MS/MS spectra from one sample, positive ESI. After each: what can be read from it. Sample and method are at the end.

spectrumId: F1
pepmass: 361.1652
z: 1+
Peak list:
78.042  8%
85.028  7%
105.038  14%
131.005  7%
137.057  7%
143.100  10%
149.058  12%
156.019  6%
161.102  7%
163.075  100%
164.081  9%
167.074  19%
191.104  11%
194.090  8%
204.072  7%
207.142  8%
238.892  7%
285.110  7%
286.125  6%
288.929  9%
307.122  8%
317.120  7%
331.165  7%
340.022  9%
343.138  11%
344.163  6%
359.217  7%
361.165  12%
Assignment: The ion is C20H25O6+. Estimated probability 0.91. Eluted at 2.8 min.
Fragment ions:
- 85.028 = C4H5O2+
- 163.075 = C10H11O2+
- 285.110 = C17H17O4+
- 361.165 = C20H25O6+ (precursor)

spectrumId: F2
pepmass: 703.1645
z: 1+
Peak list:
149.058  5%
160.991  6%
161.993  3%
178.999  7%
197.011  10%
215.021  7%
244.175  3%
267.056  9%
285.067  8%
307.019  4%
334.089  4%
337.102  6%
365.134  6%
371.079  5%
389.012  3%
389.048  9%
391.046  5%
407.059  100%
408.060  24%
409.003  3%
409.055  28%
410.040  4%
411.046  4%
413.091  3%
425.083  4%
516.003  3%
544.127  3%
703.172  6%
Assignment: Ion C39H21F2N8O4+; neutral C39H20F2N8O4, RDBE 33; structure open. Eluted at 5.3 min.
Fragment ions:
- 215.021 = C6H4FN4O4+

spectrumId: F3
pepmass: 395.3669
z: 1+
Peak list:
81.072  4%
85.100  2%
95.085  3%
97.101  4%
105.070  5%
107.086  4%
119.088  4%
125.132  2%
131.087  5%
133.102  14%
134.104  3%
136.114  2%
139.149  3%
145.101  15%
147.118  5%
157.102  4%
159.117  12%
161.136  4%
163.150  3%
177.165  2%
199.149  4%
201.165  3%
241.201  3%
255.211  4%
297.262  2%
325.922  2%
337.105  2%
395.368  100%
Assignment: The ion is C29H47+. Estimated probability 0.98. Eluted at 7.0 min.
Structure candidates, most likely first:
- Ikshusterol, CCC(CCC(C)C1CCC2C3C(O)C=C4CC(O)CCC4(C)C3CCC12C)C(C)C as [M+H-2H2O]+, p=0.10
- Stigmast-4-ene-3,6-diol, CCC(CCC(C)C1CCC2C3CC(O)C4=CC(O)CCC4(C)C3CCC12C)C(C)C as [M+H-2H2O]+, p=0.06
- CCC(CCC(C)C1CCC2C3C=CC4=CC=CCC4(C)C3CCC12C)C(C)C as [M+H]+, p=0.04
- other, p=0.80
Fragment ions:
- 85.100 = C6H13+
- 95.085 = C7H11+
- 97.101 = C7H13+
- 105.070 = C8H9+
- 107.086 = C8H11+
- 125.132 = C9H17+
- 133.102 = C10H13+
- 145.101 = C11H13+
- 159.117 = C12H15+
- 199.149 = C15H19+
- 255.211 = C19H27+
- 395.368 = C29H47+ (precursor)

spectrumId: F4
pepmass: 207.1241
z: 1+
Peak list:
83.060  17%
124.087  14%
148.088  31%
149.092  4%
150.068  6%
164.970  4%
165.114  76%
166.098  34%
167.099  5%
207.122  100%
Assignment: Level 2: C10H11N3O | [M+NH4]+ | CC1CC=NN1C(=O)c1cccnc1 Ambiguous: Azolimine (Cn1c(O)cn(-c2ccccc2)c1=N) fits too. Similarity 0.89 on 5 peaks. Eluted at 7.9 min.
Fragment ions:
- 83.060 = C4H7N2+
- 124.087 = C6H10N3+
- 166.098 = C8H12N3O+
- 207.122 = C10H15N4O+ (precursor)

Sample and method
Sample origin: Homo sapiens
Mass spectrometer: maXis
Preparation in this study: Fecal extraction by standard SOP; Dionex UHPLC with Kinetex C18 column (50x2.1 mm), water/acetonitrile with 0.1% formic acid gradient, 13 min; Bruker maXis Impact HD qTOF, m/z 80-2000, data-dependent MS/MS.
Sample metadata: material: feces
Study: Danone fermentation study
